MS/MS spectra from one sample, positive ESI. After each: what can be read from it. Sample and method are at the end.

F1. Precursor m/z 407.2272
{106.962|4 [C2H3OS2+]; 108.977|7 [C2H5OS2+]; 136.972|100 [C3H5O2S2+]; 164.967|14 [C4H5O3S2+]; 182.978|14 [C4H7O4S2+]; 322.816|7}
Call: Likely formula C20H38O4S2 ([M+H]+, ion C20H39O4S2+). Retention 11.3 min.
Candidates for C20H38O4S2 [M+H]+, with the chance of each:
  0.08 CCCCC(CC)COC(=O)CSSCC(=O)OCC(CC)CCCC
  0.05 CC(C)CCCCCOC(=O)CSSCC(=O)OCCCCCC(C)C
  0.04 CCCCCCCCCCCCCCCCOC(=O)CSSCC(=O)O (in silico)
  0.03 CC(C)CCC(C)COC(=O)CSSCC(=O)OCC(C)CCC(C)C
  0.03 CCCCC(CCC)OC(=O)CSSCC(=O)OC(CCC)CCCC
  0.77 other

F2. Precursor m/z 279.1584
{131.048|2; 149.023|100 [C8H5O3+]; 201.037|23; 237.072|2; 246.104|2; 251.053|5; 260.860|3; 261.072|8}
Call: Likely formula C16H22O4 ([M+H]+, ion C16H23O4+). Retention 4.3 min.
Candidates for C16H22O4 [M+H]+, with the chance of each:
  0.24 Dibutyl phthalate, CCCCOC(=O)c1ccccc1C(=O)OCCCC
  0.09 Diisobutyl phthalate, CC(C)COC(=O)c1ccccc1C(=O)OCC(C)C
  0.67 other

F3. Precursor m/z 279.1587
{149.023|100 [C8H5O3+]; 260.861|5}
Call: Likely formula C16H22O4 ([M+H]+, ion C16H23O4+). Retention 4.1 min.
Candidates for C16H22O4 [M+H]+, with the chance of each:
  0.21 Diisobutyl phthalate, CC(C)COC(=O)c1ccccc1C(=O)OCC(C)C
  0.06 Dibutyl phthalate, CCCCOC(=O)c1ccccc1C(=O)OCCCC
  0.06 Octyl hydrogen phthalate, CCCCCCCCOC(=O)c1ccccc1C(=O)O
  0.67 other

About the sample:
Acquired on: LTQ Velos ETD
This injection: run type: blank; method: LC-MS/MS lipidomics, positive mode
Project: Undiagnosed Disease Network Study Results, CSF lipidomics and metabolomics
